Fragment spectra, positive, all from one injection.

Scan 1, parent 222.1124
#1 91.0542=7 "C7H7+"
#2 111.9685=6
#3 118.0412=2
#4 119.0492=35 "C8H7O+"
#5 135.0440=10 "C8H7O2+ loss of C4H9NO"
#6 139.9633=3
#7 163.0392=19 "C9H7O3+ loss of C3H9N"
#8 163.0757=2 "C10H11O2+ loss of C2H5NO"
#9 178.1225=31 "C11H16NO+ loss of CO2"
#10 222.1127=100 "C12H16NO3+ precursor"
Composition C12H16NO3+; not identified further. Confidence 1.00. Observed at 182 s.

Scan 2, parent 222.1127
#1 91.0545=12 "C7H7+"
#2 111.9685=6
#3 119.0492=34 "C8H7O+"
#4 135.0441=12 "C8H7O2+ loss of C4H9NO"
#5 139.9635=5
#6 157.9742=7
#7 163.0392=22 "C9H7O3+ loss of C3H9N"
#8 163.0756=5 "C10H11O2+ loss of C2H5NO"
#9 178.1227=39 "C11H16NO+ loss of CO2"
#10 222.1127=100 "C12H16NO3+ precursor"
Composition C12H16NO3+; not identified further. Confidence 1.00. Observed at 187 s.

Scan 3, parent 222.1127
#1 91.0543=10 "C7H7+"
#2 111.9683=4
#3 119.0492=35 "C8H7O+"
#4 135.0441=6 "C8H7O2+ loss of C4H9NO"
#5 139.9631=5
#6 157.9737=4
#7 163.0391=19 "C9H7O3+ loss of C3H9N"
#8 163.0753=6 "C10H11O2+ loss of C2H5NO"
#9 178.1227=39 "C11H16NO+ loss of CO2"
#10 222.1126=100 "C12H16NO3+ precursor"
Composition C12H16NO3+; not identified further. Confidence 1.00. Observed at 196 s.

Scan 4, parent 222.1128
#1 91.0541=10 "C7H7+"
#2 111.9683=6
#3 119.0494=33 "C8H7O+"
#4 135.0445=10 "C8H7O2+ loss of C4H9NO"
#5 139.9632=6
#6 157.9740=5
#7 163.0391=21 "C9H7O3+ loss of C3H9N"
#8 163.0754=3 "C10H11O2+ loss of C2H5NO"
#9 178.1226=33 "C11H16NO+ loss of CO2"
#10 222.1128=100 "C12H16NO3+ precursor"
Composition C12H16NO3+; not identified further. Confidence 1.00. Observed at 202 s.

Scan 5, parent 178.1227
#1 91.0543=11 "C7H7+ loss of C4H9NO"
#2 119.0492=40 "C8H7O+ loss of C3H9N"
#3 178.1227=100 "C11H16NO+ precursor"
Composition C11H16NO+; not identified further. Confidence 1.00. Observed at 205 s.
Candidates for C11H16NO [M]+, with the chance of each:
trimethyl(phenacyl)azanium, C[N+](C)(C)CC(=O)c1ccccc1: 0.15
(2-formylphenyl)methyl-trimethylazanium, C[N+](C)(C)Cc1ccccc1C=O: 0.05
other: 0.80

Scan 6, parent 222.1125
#1 91.0542=10 "C7H7+"
#2 111.9684=5
#3 119.0492=30 "C8H7O+"
#4 135.0440=10 "C8H7O2+ loss of C4H9NO"
#5 139.9633=5
#6 157.9741=3
#7 163.0391=17 "C9H7O3+ loss of C3H9N"
#8 163.0756=5 "C10H11O2+ loss of C2H5NO"
#9 178.1227=43 "C11H16NO+ loss of CO2"
#10 222.1128=100 "C12H16NO3+ precursor"
Composition C12H16NO3+; not identified further. Confidence 1.00. Observed at 212 s.

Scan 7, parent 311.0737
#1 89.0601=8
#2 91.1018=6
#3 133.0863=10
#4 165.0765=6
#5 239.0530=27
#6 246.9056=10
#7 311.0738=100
Not annotated. Observed at 217 s.

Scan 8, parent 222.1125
#1 87.0443=100 "C4H7O2+"
#2 91.0543=7 "C7H7+"
#3 111.9685=4
#4 119.0492=26 "C8H7O+"
#5 135.0442=7 "C8H7O2+ loss of C4H9NO"
#6 139.9631=5
#7 163.0392=16 "C9H7O3+ loss of C3H9N"
#8 163.0755=6 "C10H11O2+ loss of C2H5NO"
#9 178.1228=32 "C11H16NO+ loss of CO2"
#10 222.1129=77 "C12H16NO3+ precursor"
Composition C12H16NO3+; not identified further. Confidence 0.99. Observed at 218 s.

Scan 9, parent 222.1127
#1 91.0542=8 "C7H7+"
#2 111.9683=3
#3 119.0492=36 "C8H7O+"
#4 135.0439=9 "C8H7O2+ loss of C4H9NO"
#5 139.9636=6
#6 157.9738=3
#7 163.0391=21 "C9H7O3+ loss of C3H9N"
#8 163.0757=5 "C10H11O2+ loss of C2H5NO"
#9 178.1228=40 "C11H16NO+ loss of CO2"
#10 222.1128=100 "C12H16NO3+ precursor"
Composition C12H16NO3+; not identified further. Confidence 1.00. Observed at 223 s.

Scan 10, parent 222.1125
#1 91.0543=9 "C7H7+"
#2 111.9682=6
#3 119.0493=29 "C8H7O+"
#4 135.0443=10 "C8H7O2+ loss of C4H9NO"
#5 139.9634=2
#6 157.9738=6
#7 163.0392=22 "C9H7O3+ loss of C3H9N"
#8 163.0757=5 "C10H11O2+ loss of C2H5NO"
#9 178.1227=40 "C11H16NO+ loss of CO2"
#10 222.1126=100 "C12H16NO3+ precursor"
Composition C12H16NO3+; not identified further. Confidence 1.00. Observed at 229 s.

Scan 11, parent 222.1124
#1 91.0543=9 "C7H7+"
#2 111.9684=6
#3 119.0493=32 "C8H7O+"
#4 135.0440=11 "C8H7O2+ loss of C4H9NO"
#5 139.9632=7
#6 157.9738=7
#7 163.0391=21 "C9H7O3+ loss of C3H9N"
#8 163.0759=3 "C10H11O2+ loss of C2H5NO"
#9 178.1228=35 "C11H16NO+ loss of CO2"
#10 222.1126=100 "C12H16NO3+ precursor"
Composition C12H16NO3+; not identified further. Confidence 1.00. Observed at 235 s.

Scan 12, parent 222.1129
#1 91.0542=10 "C7H7+"
#2 111.9684=8
#3 119.0492=34 "C8H7O+"
#4 135.0437=9 "C8H7O2+ loss of C4H9NO"
#5 139.9637=5
#6 157.9745=2
#7 163.0392=19 "C9H7O3+ loss of C3H9N"
#8 163.0758=3 "C10H11O2+ loss of C2H5NO"
#9 178.1227=34 "C11H16NO+ loss of CO2"
#10 222.1127=100 "C12H16NO3+ precursor"
Composition C12H16NO3+; not identified further. Confidence 1.00. Observed at 240 s.

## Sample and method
Instrument: Q-Exactive
Study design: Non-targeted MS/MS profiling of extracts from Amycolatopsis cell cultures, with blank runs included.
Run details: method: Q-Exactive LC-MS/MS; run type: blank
Data set: Amycolatopsis Extracts
Tags: Amycolatopsis, LC-MS/MS, extracts
